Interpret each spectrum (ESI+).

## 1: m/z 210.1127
128.0343	100	C5H6NO3+ (loss of C6H10)
210.1126	75	precursor
82.0290	33	C4H4NO+ (loss of C7H12O2)
109.0651	28	C7H9O+ (loss of C4H7NO2)
95.0857	24	C7H11+ (loss of C4H5NO3)
81.0701	24	C6H9+ (loss of C5H7NO3)
94.0651	10	C6H8N+ (loss of C5H8O3)
100.0395	8	C4H6NO2+ (loss of C7H10O)
128.9508	8
84.9599	8
164.1066	7	C10H14NO+ (loss of CH2O2)
79.0545	5	C6H7+ (loss of C5H9NO3)
109.1019	5	C8H13+ (loss of C3H3NO3)
171.2196	4
136.1116	4	C9H14N+ (loss of C2H2O3)
140.0702	4
Call: Ion formula C11H16NO3+; adduct and structure open. Class: Carboxylic acids and derivatives. Confidence 0.99. tR 3.8 min.

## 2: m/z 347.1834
347.1836	100	precursor
261.1462	52	C14H22NaO3+ (loss of C4H6O2)
262.1497	5
109.0260	1
341.8709	1
Call: Ion C18H28NaO5+, likely [M+Na]+ of C18H28O5; structure open. Confidence 0.94. tR 4.9 min.

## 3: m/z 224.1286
224.1286	100	precursor
109.1013	49	C8H13+ (loss of C4H5NO3)
142.0498	38	C6H8NO3+ (loss of C6H10)
96.0445	37	C5H6NO+ (loss of C7H12O2)
81.0700	33	C6H9+ (loss of C6H9NO3)
109.0648	28	C7H9O+ (loss of C5H9NO2)
178.1220	10	C11H16NO+ (loss of CH2O2)
114.0552	9	C5H8NO2+ (loss of C7H10O)
200.9723	8
158.9971	8
202.1220	6
121.9945	6
79.0543	5	C6H7+ (loss of C6H11NO3)
55.0272	5
94.0636	5
Call: Ion formula C12H18NO3+; adduct and structure open. Class: Carboxylic acids and derivatives. Confidence 0.98. tR 4.1 min.

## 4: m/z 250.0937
136.0620	100	C5H6N5+ (loss of C5H6O3)
250.0937	27	precursor
97.0286	6	C5H5O2+ (loss of C5H7N5O)
188.9244	3
137.0658	2
178.0734	2
162.0775	2
Call: Ion formula C10H12N5O3+; adduct and structure open. Confidence 1.00. tR 0.4 min.
Possible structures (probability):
- 30% Adenosine, Nc1ncnc2c1ncn2C1OC(CO)C(O)C1O as [M+H-H2O]+
- 7% Nc1ncnc2c1ncn2C1OC(CO)=CC1O as [M+H]+
- 5% 5-(6-aminopurin-9-yl)-3-hydroxyoxolane-2-carbaldehyde, Nc1ncnc2c1ncn2C1CC(O)C(C=O)O1 as [M+H]+
- 58% something else

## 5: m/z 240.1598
240.1596	100	precursor
142.0863	44	C7H12NO2+ (loss of C6H10O)
194.1548	18	C12H20NO+ (loss of CH2O2)
181.0472	9
209.1175	7	C12H17O3+ (loss of CH5N)
71.0860	5	C5H11+ (loss of C8H11NO3)
84.9601	5
99.0811	5	C6H11O+ (loss of C7H11NO2)
Call: Ion C13H22NO3+, likely [M+H]+ of C13H21NO3; structure open. Class: Carboxylic acids and derivatives. Confidence 0.70. tR 4.0 min.

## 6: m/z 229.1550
229.1550	100	precursor
142.0864	14	C7H12NO2+ (loss of C4H9NO)
70.0655	13	C4H8N+ (loss of C7H13NO3)
127.0326	6
60.0813	6	C3H10N+ (loss of C8H11NO3)
186.1062	3
124.0754	2	C7H10NO+ (loss of C4H11NO2)
132.0658	2	C5H10NO3+ (loss of C6H11N)
58.0657	2	C3H8N+ (loss of C8H13NO3)
114.0550	1	C5H8NO2+ (loss of C6H13NO)
112.0505	1
170.0812	1	C8H12NO3+ (loss of C3H9N)
172.9525	1
182.9905	1
72.0811	1
187.9166	1
Call: Ion formula C11H21N2O3+; adduct and structure open. Class: Carboxylic acids and derivatives. Confidence 0.99. tR 0.4 min.
Possible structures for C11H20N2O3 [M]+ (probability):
- 30% Tmap, CC(C(=O)N1CCCC1C(=O)[O-])[N+](C)(C)C
- 70% something else

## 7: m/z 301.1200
255.1128	100	C15H15N2O2+ (loss of CH2O2)
227.1194	12
301.1190	11	precursor
259.1122	7
283.1091	6	C16H15N2O3+ (loss of H2O)
76.8734	5
Call: Ion C16H17N2O4+, likely [M+H]+ of C16H16N2O4; structure open. Confidence 0.94. tR 3.5 min.

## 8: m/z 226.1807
226.1806	100	precursor
180.1751	85	C12H22N+ (loss of CH2O2)
220.9060	41
163.1486	39	C12H19+ (loss of CH5NO2)
83.0858	31	C6H11+ (loss of C7H13NO2)
95.0855	27	C7H11+ (loss of C6H13NO2)
81.0702	26	C6H9+ (loss of C7H15NO2)
97.1014	23	C7H13+ (loss of C6H11NO2)
107.0858	23	C8H11+ (loss of C5H13NO2)
192.9120	21
121.1016	17	C9H13+ (loss of C4H11NO2)
67.0548	16	C5H7+ (loss of C8H17NO2)
203.9393	13
173.1330	13	C13H17+ (loss of 2 H2O + NH3)
69.0705	8	C5H9+ (loss of C8H15NO2)
181.1591	8	C12H21O+ (loss of CH3NO)
202.8969	7
79.0547	7	C6H7+ (loss of C7H17NO2)
97.0652	7	C6H9O+ (loss of C7H15NO)
71.0861	7	C5H11+ (loss of C8H13NO2)
210.9231	7
198.1855	7	C12H24NO+ (loss of CO)
57.0706	6	C4H9+ (loss of C9H15NO2)
221.9065	6
124.1124	6	C8H14N+ (loss of C5H10O2)
55.0550	5	C4H7+ (loss of C9H17NO2)
174.9010	5
71.0496	4	C4H7O+ (loss of C9H17NO)
111.0806	4	C7H11O+ (loss of C6H13NO)
109.1017	4	C8H13+ (loss of C5H11NO2)
107.0401	4
208.9444	4
208.1690	3	C13H22NO+ (loss of H2O)
96.9961	3
135.1172	3
156.8906	3
Call: Ion formula C13H24NO2+; adduct and structure open. Confidence 1.00. tR 4.3 min.

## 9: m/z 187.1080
70.0656	100	C4H8N+ (loss of C4H7NO3)
187.1086	20	precursor
88.0219	12
164.9076	3
163.9408	3
123.9450	2
Call: Ion C8H15N2O3+, likely [M+H]+ of C8H14N2O3; structure open. Class: Carboxylic acids and derivatives. Confidence 0.96. tR 2.2 min.
Possible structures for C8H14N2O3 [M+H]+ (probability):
- 41% H-pro-ala-oh, CC(NC(=O)C1CCCN1)C(=O)O
- 59% something else

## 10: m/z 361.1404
273.1228	100	C15H17N2O3+ (loss of C3H4O3)
301.1177	35	C16H17N2O4+ (loss of C2H4O2)
283.1079	33	C16H15N2O3+ (loss of C2H6O3)
255.1118	32
361.1416	30	precursor
333.1467	23
227.1180	8	C14H15N2O+ (loss of C4H6O5)
315.1347	6	C17H19N2O4+ (loss of CH2O2)
343.1282	6	C18H19N2O5+ (loss of H2O)
161.8934	5
336.2015	5
Call: Ion C18H21N2O6+, likely [M+H]+ of C18H20N2O6; structure open. Confidence 0.95. tR 2.9 min.
Possible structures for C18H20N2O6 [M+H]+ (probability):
- 9% CC1=C(CCC(=O)O)C(=Cc2[nH]c(C=O)c(C)c2CCC(=O)O)NC1=O (in silico)
- 3% Cc1c(-c2[nH]c(C=O)c(CCC(=O)O)c2C)[nH]c(C=O)c1CCC(=O)O (in silico)
- 3% Cc1c(C=O)[nH]c(-c2[nH]c(C=O)c(C)c2CCC(=O)O)c1CCC(=O)O (in silico)
- 85% something else

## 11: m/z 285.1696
193.1226	100	C12H17O2+ (loss of C3H8O3)
81.0338	71	C5H5O+
285.1694	58	precursor
211.1333	57	C12H19O3+ (loss of C3H6O2)
85.0287	52	C4H5O2+
83.0858	44	C6H11+
95.0493	36	C6H7O+ (loss of C9H18O4)
147.1171	35	C11H15+ (loss of C4H10O5)
175.1119	33	C12H15O+ (loss of C3H10O4)
81.0702	27	C6H9+
157.1014	24	C12H13+ (loss of C3H12O5)
57.0340	23	C3H5O+
111.0808	21	C7H11O+ (loss of C8H14O4)
91.0543	21	C7H7+ (loss of C8H18O5)
105.0699	20	C8H9+ (loss of C7H16O5)
93.0697	18	C7H9+ (loss of C8H16O5)
131.0854	17	C10H11+ (loss of C5H14O5)
121.1013	17	C9H13+ (loss of C6H12O5)
119.0857	16	C9H11+ (loss of C6H14O5)
67.0546	16	C5H7+
133.1013	16	C10H13+ (loss of C5H12O5)
233.9003	15
95.0855	12	C7H11+ (loss of C8H14O5)
129.0700	11	C10H9+ (loss of C5H16O5)
261.8947	11
79.0545	11	C6H7+
83.0493	10	C5H7O+
149.0961	9	C10H13O+ (loss of C5H12O4)
194.1261	5
109.0649	5	C7H9O+ (loss of C8H16O4)
165.1284	5	C11H17O+ (loss of C4H8O4)
113.0601	5	C6H9O2+ (loss of C9H16O3)
71.0496	5	C4H7O+
55.0548	4	C4H7+
107.0856	4	C8H11+ (loss of C7H14O5)
212.1365	4
Call: Ion formula C15H25O5+; adduct and structure open. Class: Fatty Acyls. Confidence 1.00. tR 5.4 min.

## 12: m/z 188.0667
156.0406	100	C5H6N3O3+ (loss of CH4O)
113.0346	34	C4H5N2O2+ (loss of C2H5NO2)
86.0239	13	C3H4NO2+ (loss of C3H6N2O2)
72.0812	6	C4H10N+ (loss of C2N2O4)
145.0612	6	C5H9N2O3+ (loss of HNCO)
100.0757	6	C5H10NO+ (loss of CN2O3)
170.9141	5
70.0658	4
84.0814	3
157.0444	3
130.0870	2
Call: Ion C6H10N3O4+, likely [M+H]+ of C6H9N3O4; structure open. Confidence 0.92. tR 0.4 min.
Possible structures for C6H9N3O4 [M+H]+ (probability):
- 17% COCCn1c(=O)[nH]c(=O)[nH]c1=O (in silico)
- 83% something else

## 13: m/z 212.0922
212.0920	100	precursor
124.0757	33	C7H10NO+ (loss of C3H4O3)
152.0710	20	C8H10NO2+ (loss of C2H4O2)
166.0870	5	C9H12NO2+ (loss of CH2O2)
194.0811	4	C10H12NO3+ (loss of H2O)
184.0970	4	C9H14NO3+ (loss of CO)
192.9283	3
50.9483	2
Call: Ion C10H14NO4+, likely [M+H]+ of C10H13NO4; structure open. Confidence 0.95. tR 2.8 min.

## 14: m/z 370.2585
85.0287	100	C4H5O2+
294.2425	34	C18H32NO2+ (loss of C2H4O3)
295.2169	33
210.1493	27	C12H20NO2+ (loss of C8H16O3)
370.2581	24	precursor
280.8140	21
282.1715	20	C15H24NO4+ (loss of C5H12O)
109.1018	10	C8H13+
71.0861	10	C5H11+
294.2133	10
67.0546	8	C5H7+
277.2160	8	C18H29O2+ (loss of C2H7NO3)
296.2214	8
99.0807	7	C6H11O+
69.0703	6	C5H9+
168.1393	6	C10H18NO+
95.0851	6	C7H11+
93.0704	6	C7H9+
60.0812	6	C3H10N+
196.8756	5
151.1113	5	C10H15O+
163.8443	5
Call: Fragments are those of a acylcarnitine. Mass fits CAR 13:2;O, C20H35NO5, as [M+H]+. Only the carbons, unsaturation and extra oxygens of the chain are known. tR 5.7 min.

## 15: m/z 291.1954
291.1951	100	precursor
135.0805	76	C9H11O+ (loss of C9H16O2)
273.1855	40	C18H25O2+ (loss of H2O)
109.0652	32	C7H9O+ (loss of C11H18O2)
81.0700	22	C6H9+
93.0699	20	C7H9+ (loss of C11H18O3)
161.0962	20	C11H13O+ (loss of C7H14O2)
149.0961	13	C10H13O+ (loss of C8H14O2)
119.0854	13	C9H11+ (loss of C9H16O3)
95.0493	13	C6H7O+ (loss of C12H20O2)
67.0547	12	C5H7+
217.1594	12	C15H21O+ (loss of C3H6O2)
107.0856	11	C8H11+ (loss of C10H16O3)
145.1017	11	C11H13+ (loss of C7H14O3)
131.0863	10	C10H11+ (loss of C8H16O3)
105.0705	10	C8H9+ (loss of C10H18O3)
95.0858	9	C7H11+ (loss of C11H16O3)
57.0340	9	C3H5O+
157.1022	8	C12H13+ (loss of C6H14O3)
79.0545	8	C6H7+
91.0542	7	C7H7+
163.1122	7	C11H15O+ (loss of C7H12O2)
147.0804	7	C10H11O+ (loss of C8H16O2)
133.1007	6	C10H13+ (loss of C8H14O3)
139.0749	6	C8H11O2+ (loss of C10H16O)
123.0217	6
117.0699	6	C9H9+ (loss of C9H18O3)
157.1421	6
159.1174	5	C12H15+ (loss of C6H12O3)
247.7845	5
69.0701	5	C5H9+
55.0546	4	C4H7+
Call: Ion formula C18H27O3+; adduct and structure open. Confidence 1.00. tR 4.5 min.

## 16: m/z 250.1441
250.1440	100	precursor
168.0655	48	C8H10NO3+ (loss of C6H10)
140.0707	37	C7H10NO2+ (loss of C7H10O)
109.0649	32	C7H9O+ (loss of C7H11NO2)
81.0701	29	C6H9+ (loss of C8H11NO3)
226.9542	27
203.9384	18
208.9442	16
204.1387	11	C13H18NO+ (loss of CH2O2)
185.9280	8
142.0862	4	C7H12NO2+ (loss of C7H8O)
79.0545	3	C6H7+ (loss of C8H13NO3)
122.0600	3	C7H8NO+ (loss of C7H12O2)
180.0655	3	C9H10NO3+ (loss of C5H10)
222.1480	3
70.0653	2	C4H8N+ (loss of C10H12O3)
138.9397	2
Call: Ion formula C14H20NO3+; adduct and structure open. Confidence 1.00. tR 4.0 min.

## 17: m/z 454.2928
282.2796	100	C18H36NO+ (loss of C3H9O6P)
393.2407	27	C19H38O6P+ (loss of C2H7NO)
155.0104	14	C3H8O5P+
356.9709	9
233.1167	7	C14H17O3+
Call: Ion formula C21H45NO7P+; adduct and structure open. Class: Glycerophospholipids. Confidence 0.91. tR 5.7 min.
Possible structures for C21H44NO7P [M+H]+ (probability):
- 35% GPNAE 16:0, CCCCCCCCCCCCCCCC(=O)NCCOP(=O)(O)OCC(O)CO
- 65% something else

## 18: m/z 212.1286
212.1283	100	precursor
111.0805	54	C7H11O+ (loss of C4H7NO2)
110.0601	36	C6H8NO+ (loss of C5H10O2)
55.0184	19	C3H3O+ (loss of C8H15NO2)
166.1226	19	C10H16NO+ (loss of CH2O2)
128.0345	18	C5H6NO3+ (loss of C6H12)
96.0445	14	C5H6NO+ (loss of C6H12O2)
55.0548	13	C4H7+ (loss of C7H11NO3)
83.0857	6	C6H11+ (loss of C5H7NO3)
70.0291	4	C3H4NO+ (loss of C8H14O2)
97.1014	3	C7H13+ (loss of C4H5NO3)
145.0432	3
56.0500	3	C3H6N+ (loss of C8H12O3)
82.0293	2	C4H4NO+ (loss of C7H14O2)
80.0056	2
Call: Ion formula C11H18NO3+; adduct and structure open. Class: Carboxylic acids and derivatives. Confidence 0.99. tR 4.0 min.

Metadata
Organism: Mus musculus
Instrument: Q Exactive
Extract: methanol-water (1:1)
Sex: female
Material: vagina
Method: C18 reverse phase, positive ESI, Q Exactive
Dataset: ABX 3D Mouse Plates 17-21
Keywords: Antibiotics, mouse models
